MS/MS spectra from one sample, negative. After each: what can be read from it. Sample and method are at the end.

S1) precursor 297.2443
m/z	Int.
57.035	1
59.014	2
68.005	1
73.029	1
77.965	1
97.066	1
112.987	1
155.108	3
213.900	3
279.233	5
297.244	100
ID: Composition C18H33O3-; not identified further. RT = 280 s Energy setting: 28.
Peak assignments: 57.035 C3H5O-; 59.014 C2H3O2-; 73.029 C3H5O2-; 97.066 C6H9O-; 155.108 C9H15O2-; 279.233 C18H31O2- (H2O lost); 297.244 C18H33O3- (precursor)

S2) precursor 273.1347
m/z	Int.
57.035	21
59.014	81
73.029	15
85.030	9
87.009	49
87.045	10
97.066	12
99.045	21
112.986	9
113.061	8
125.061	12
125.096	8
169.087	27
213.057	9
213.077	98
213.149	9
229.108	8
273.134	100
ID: Composition C13H21O6-; not identified further. RT = 280 s Energy setting: 28.
Peak assignments: 57.035 C3H5O-; 59.014 C2H3O2-; 73.029 C3H5O2-; 85.030 C4H5O2-; 87.009 C3H3O3-; 87.045 C4H7O2-; 97.066 C6H9O-; 99.045 C5H7O2-; 113.061 C6H9O2-; 125.061 C7H9O2-; 125.096 C8H13O-; 169.087 C9H13O3-; 213.077 C10H13O5- (C3H8O lost); 229.108 C11H17O5- (C2H4O lost); 273.134 C13H21O6- (precursor)

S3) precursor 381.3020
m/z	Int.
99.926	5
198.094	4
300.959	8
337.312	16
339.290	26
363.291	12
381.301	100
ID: C23H41O4-; most likely C23H42O4 as [M-H]-. No structure assigned. RT = 281 s Energy setting: 28.
Peak assignments: 337.312 C22H41O2- (CO2 lost); 339.290 C21H39O3- (C2H2O lost); 363.291 C23H39O3- (H2O lost); 381.301 C23H41O4- (precursor)

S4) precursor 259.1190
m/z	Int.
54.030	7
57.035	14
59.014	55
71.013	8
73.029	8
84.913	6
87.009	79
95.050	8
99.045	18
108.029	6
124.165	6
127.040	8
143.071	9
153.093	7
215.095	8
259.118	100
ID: Composition C12H19O6-; not identified further. RT = 281 s Energy setting: 28.
Peak assignments: 57.035 C3H5O-; 59.014 C2H3O2-; 71.013 C3H3O2-; 73.029 C3H5O2-; 87.009 C3H3O3-; 95.050 C6H7O-; 99.045 C5H7O2-; 127.040 C6H7O3-; 143.071 C7H11O3-; 153.093 C9H13O2-; 259.118 C12H19O6- (precursor)

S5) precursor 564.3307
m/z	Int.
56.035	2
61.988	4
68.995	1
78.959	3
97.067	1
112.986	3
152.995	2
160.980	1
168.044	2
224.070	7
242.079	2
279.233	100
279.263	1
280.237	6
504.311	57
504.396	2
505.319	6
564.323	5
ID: LPC 18:2, C26H50NO7P, [M+HCOO]-; lysophosphatidylcholine by its class-specific fragments. RT = 283 s Energy setting: 28.
Peak assignments: 224.070 C7H15NO5P-; 279.233 C18H31O2-; 504.311 C25H47NO7P- (C2H4O2 lost)

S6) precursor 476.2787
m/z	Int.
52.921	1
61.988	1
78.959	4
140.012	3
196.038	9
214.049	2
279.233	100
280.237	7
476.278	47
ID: Fragments are those of a lysophosphatidylethanolamine. Mass fits LPE 18:2, C23H44NO7P, as [M-H]-. The chain is known only by its carbons and double bonds. RT = 285 s Energy setting: 28.
Peak assignments: 78.959 O3P-; 196.038 C5H11NO5P-; 279.233 C18H31O2-; 476.278 C23H43NO7P- (precursor)

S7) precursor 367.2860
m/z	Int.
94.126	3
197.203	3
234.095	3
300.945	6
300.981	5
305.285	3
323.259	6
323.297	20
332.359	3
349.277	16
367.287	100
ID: C22H39O4-; most likely C22H40O4 as [M-H]-. No structure assigned. RT = 285 s Energy setting: 28.
Peak assignments: 305.285 C21H37O- (CH2O3 lost); 323.259 C20H35O3- (C2H4O lost); 323.297 C21H39O2- (CO2 lost); 349.277 C22H37O3- (H2O lost); 367.287 C22H39O4- (precursor)

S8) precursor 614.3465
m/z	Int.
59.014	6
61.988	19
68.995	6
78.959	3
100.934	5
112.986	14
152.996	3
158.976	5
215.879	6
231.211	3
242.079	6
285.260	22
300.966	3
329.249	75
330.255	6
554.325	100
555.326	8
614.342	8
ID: [M+HCOO]- of LPC 22:5, C30H52NO7P (rule-based lipid annotation). The chain is known only by its carbons and double bonds. RT = 285 s Energy setting: 28.
Peak assignments: 59.014 C2H3O2-; 285.260 C21H33-; 329.249 C22H33O2-; 554.325 C29H49NO7P- (C2H4O2 lost); 614.342 C31H53NO9P- (precursor)

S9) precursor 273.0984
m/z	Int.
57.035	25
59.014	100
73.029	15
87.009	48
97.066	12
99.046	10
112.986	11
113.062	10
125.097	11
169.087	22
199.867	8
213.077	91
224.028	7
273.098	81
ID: Composition C12H17O7-; not identified further. RT = 285 s Energy setting: 28.
Peak assignments: 57.035 C3H5O-; 59.014 C2H3O2-; 73.029 C3H5O2-; 87.009 C3H3O3-; 97.066 C6H9O-; 99.046 C5H7O2-; 113.062 C6H9O2-; 125.097 C8H13O-; 169.087 C9H13O3-; 213.077 C10H13O5- (C2H4O2 lost); 273.098 C12H17O7- (precursor)

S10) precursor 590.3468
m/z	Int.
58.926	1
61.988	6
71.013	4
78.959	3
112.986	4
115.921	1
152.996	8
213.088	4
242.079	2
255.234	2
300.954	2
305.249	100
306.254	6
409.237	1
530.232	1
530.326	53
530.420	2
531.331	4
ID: lysophosphatidylcholine; LPC 20:3; C28H52NO7P; [M+HCOO]-. RT = 287 s Energy setting: 28.
Peak assignments: 71.013 C3H3O2-; 152.996 C3H6O5P-; 305.249 C20H33O2-; 530.326 C27H49NO7P- (C2H4O2 lost)

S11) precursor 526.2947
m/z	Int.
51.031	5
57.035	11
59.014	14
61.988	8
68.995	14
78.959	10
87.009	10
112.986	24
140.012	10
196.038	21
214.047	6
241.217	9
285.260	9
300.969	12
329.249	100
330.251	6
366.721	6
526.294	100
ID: Lipid: LPE 22:5 (C27H46NO7P, [M-H]-). RT = 287 s Energy setting: 28.
Peak assignments: 57.035 C3H5O-; 59.014 C2H3O2-; 78.959 O3P-; 87.009 C3H3O3-; 140.012 C2H7NO4P-; 196.038 C5H11NO5P-; 241.217 C15H29O2-; 285.260 C21H33-; 329.249 C22H33O2-; 526.294 C27H45NO7P- (precursor)

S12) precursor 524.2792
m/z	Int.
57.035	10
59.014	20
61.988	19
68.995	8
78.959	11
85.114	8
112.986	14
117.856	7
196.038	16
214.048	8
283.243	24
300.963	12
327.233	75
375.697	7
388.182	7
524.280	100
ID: Level 3: LPE 22:6 | C27H44NO7P | [M-H]-. RT = 288 s Energy setting: 28.
Peak assignments: 57.035 C3H5O-; 59.014 C2H3O2-; 78.959 O3P-; 196.038 C5H11NO5P-; 214.048 C5H13NO6P-; 283.243 C21H31-; 327.233 C22H31O2-; 524.280 C27H43NO7P- (precursor)

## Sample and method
Source: Mus musculus
Instrument: Thermo Q Exactive HF hybrid Orbitrap
This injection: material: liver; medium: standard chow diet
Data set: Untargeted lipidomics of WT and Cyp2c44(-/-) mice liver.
